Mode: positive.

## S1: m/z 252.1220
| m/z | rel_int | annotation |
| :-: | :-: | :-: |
| 156.1009 | 3 |  |
| 162.0903 | 3 |  |
| 178.0849 | 4 | C10H12NO2+ (C3H6O2 lost) |
| 206.0795 | 15 | C11H12NO3+ (C2H6O lost) |
| 234.0773 | 16 |  |
| 234.1109 | 100 | C13H16NO3+ (H2O lost) |
| 252.1211 | 87 | C13H18NO4+ precursor |
Annotation: C13H18NO4+; most likely C13H17NO4 as [M+H]+. No structure assigned. Retention time: 1.8 min.

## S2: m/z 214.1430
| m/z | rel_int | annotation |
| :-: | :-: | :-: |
| 102.0000 | 1 |  |
| 119.0846 | 3 | C9H11+ (C2H9NO3 lost) |
| 133.1004 | 2 | C10H13+ (CH7NO3 lost) |
| 136.1111 | 6 | C9H14N+ (C2H6O3 lost) |
| 140.0697 | 1 |  |
| 142.0854 | 3 | C7H12NO2+ (C4H8O lost) |
| 154.0850 | 1 | C8H12NO2+ (C3H8O lost) |
| 154.1216 | 6 | C9H16NO+ (C2H4O2 lost) |
| 161.0952 | 1 | C11H13O+ (2 H2O + NH3 lost) |
| 168.1009 | 1 | C9H14NO2+ (C2H6O lost) |
| 178.1218 | 2 | C11H16NO+ (2 H2O lost) |
| 179.1053 | 1 | C11H15O2+ (H2O + NH3 lost) |
| 186.0887 | 1 |  |
| 186.1262 | 1 |  |
| 196.0592 | 1 |  |
| 196.0776 | 1 |  |
| 196.0957 | 2 |  |
| 196.1320 | 16 | C11H18NO2+ (H2O lost) |
| 214.1427 | 100 | C11H20NO3+ precursor |
Annotation: C11H20NO3+; most likely C11H19NO3 as [M+H]+. No structure assigned. Retention time: 2.0 min.

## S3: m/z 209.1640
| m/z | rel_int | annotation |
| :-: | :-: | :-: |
| 96.0800 | 29 | C6H10N+ |
| 113.1065 | 6 | C6H13N2+ (C6H8O lost) |
| 191.1169 | 3 |  |
| 209.1636 | 100 | C12H21N2O+ precursor |
Annotation: Ion formula C12H21N2O+; adduct and structure open. Retention time: 2.2 min.
Structure candidates for C12H20N2O [M+H]+, most likely first: 0.12 1-(3,4,5,6-tetrahydro-2H-azepin-7-yl)azepan-2-one, O=C1CCCCCN1C1=NCCCCC1 | 0.88 other

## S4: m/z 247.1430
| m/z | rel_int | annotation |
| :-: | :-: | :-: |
| 159.0796 | 1 | C11H11O+ (C3H8N2O lost) |
| 159.1157 | 1 | C12H15+ (C2H4N2O2 lost) |
| 162.1147 | 1 |  |
| 173.0948 | 1 | C12H13O+ (C2H6N2O lost) |
| 187.0734 | 1 | C12H11O2+ (C2H8N2 lost) |
| 187.1119 | 1 |  |
| 201.0886 | 2 |  |
| 201.1267 | 1 |  |
| 202.0844 | 1 | C12H12NO2+ (C2H7N lost) |
| 202.1223 | 1 |  |
| 203.0804 | 1 | C11H11N2O2+ (C3H8 lost) |
| 203.1175 | 1 |  |
| 203.1531 | 2 | C13H19N2+ (CO2 lost) |
| 219.0780 | 1 |  |
| 219.1000 | 1 |  |
| 219.1163 | 2 |  |
| 227.0484 | 1 |  |
| 229.0634 | 1 |  |
| 229.0963 | 2 |  |
| 229.1325 | 16 | C14H17N2O+ (H2O lost) |
| 230.1165 | 1 | C14H16NO2+ (NH3 lost) |
| 247.1430 | 100 | C14H19N2O2+ precursor |
Annotation: Ion formula C14H19N2O2+; adduct and structure open. Retention time: 3.1 min.

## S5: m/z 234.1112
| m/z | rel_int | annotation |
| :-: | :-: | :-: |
| 188.1046 | 1 |  |
| 189.1016 | 1 |  |
| 190.0406 | 1 |  |
| 202.0849 | 1 | C12H12NO2+ (CH4O lost) |
| 206.0799 | 1 | C11H12NO3+ (C2H4 lost) |
| 206.1156 | 1 | C12H16NO2+ (CO lost) |
| 214.0394 | 1 |  |
| 216.0627 | 1 |  |
| 216.1003 | 2 | C13H14NO2+ (H2O lost) |
| 216.1361 | 1 |  |
| 222.0453 | 1 |  |
| 234.1109 | 100 | C13H16NO3+ precursor |
Annotation: Ion formula C13H16NO3+; adduct and structure open. Retention time: 3.1 min.

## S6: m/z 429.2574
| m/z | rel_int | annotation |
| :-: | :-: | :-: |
| 124.0747 | 4 | C7H10NO+ |
| 147.1159 | 5 | C11H15+ |
| 148.0747 | 7 | C9H10NO+ |
| 166.0853 | 14 | C9H12NO2+ |
| 175.1106 | 4 |  |
| 183.1124 | 3 |  |
| 184.0954 | 6 | C9H14NO3+ |
| 192.1370 | 7 | C12H18NO+ |
| 201.1230 | 3 |  |
| 202.1063 | 8 | C9H16NO4+ |
| 210.1474 | 3 |  |
| 357.2147 | 5 | C21H29N2O3+ (H8O4 lost) |
| 364.2104 | 4 |  |
| 375.2256 | 25 | C21H31N2O4+ (3 H2O lost) |
| 382.2196 | 7 | C20H32NO6+ (CH5NO lost) |
| 393.2359 | 71 | C21H33N2O5+ (2 H2O lost) |
| 394.2158 | 4 |  |
| 411.2464 | 100 | C21H35N2O6+ (H2O lost) |
| 412.2471 | 3 |  |
| 429.2565 | 13 | C21H37N2O7+ precursor |
Annotation: C21H37N2O7+; most likely C21H36N2O7 as [M+H]+. No structure assigned. Retention time: 3.6 min.

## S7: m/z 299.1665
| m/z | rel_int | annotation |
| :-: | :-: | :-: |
| 81.0692 | 4 | C6H9+ |
| 83.0848 | 2 | C6H11+ |
| 93.0691 | 4 | C7H9+ |
| 95.0848 | 6 | C7H11+ |
| 107.0847 | 4 | C8H11+ |
| 119.0153 | 3 | C4H7O2S+ |
| 121.0639 | 3 | C8H9O+ |
| 121.1004 | 3 | C9H13+ |
| 123.1160 | 9 | C9H15+ |
| 131.0153 | 7 | C5H7O2S+ |
| 135.0797 | 2 | C9H11O+ |
| 135.1157 | 2 | C10H15+ |
| 143.0153 | 8 | C6H7O2S+ |
| 149.1315 | 5 | C11H17+ |
| 161.0258 | 3 | C6H9O3S+ |
| 163.0744 | 5 | C10H11O2+ |
| 163.1472 | 5 | C12H19+ |
| 173.1314 | 16 | C13H17+ |
| 187.1470 | 4 | C14H19+ |
| 191.1418 | 4 | C13H19O+ |
| 233.1524 | 6 | C15H21O2+ (CH6OS lost) |
| 299.1653 | 100 | C16H27O3S+ precursor |
Annotation: Best ion formula, uncertain: C16H27O3S+. Retention time: 3.8 min.

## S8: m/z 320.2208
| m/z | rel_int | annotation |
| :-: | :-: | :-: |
| 110.0955 | 3 | C7H12N+ |
| 136.1113 | 1 | C9H14N+ |
| 152.1061 | 2 | C9H14NO+ |
| 196.1328 | 1 |  |
| 242.1887 | 3 | C17H24N+ (C2H6O3 lost) |
| 260.0887 | 1 |  |
| 260.1279 | 1 |  |
| 260.1993 | 11 | C17H26NO+ (C2H4O2 lost) |
| 274.1052 | 1 |  |
| 274.1429 | 1 |  |
| 278.2098 | 20 | C17H28NO2+ (C2H2O lost) |
| 284.2002 | 1 |  |
| 288.0822 | 1 |  |
| 288.1157 | 1 |  |
| 302.1023 | 2 |  |
| 302.1382 | 3 |  |
| 302.1749 | 1 |  |
| 302.2087 | 5 | C19H28NO2+ (H2O lost) |
| 320.2197 | 100 | C19H30NO3+ precursor |
Annotation: Ion formula C19H30NO3+; adduct and structure open. Retention time: 3.9 min.

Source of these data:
Source given for the study: environmental samples
Mass spectrometer: LTQ Orbitrap Elite
Run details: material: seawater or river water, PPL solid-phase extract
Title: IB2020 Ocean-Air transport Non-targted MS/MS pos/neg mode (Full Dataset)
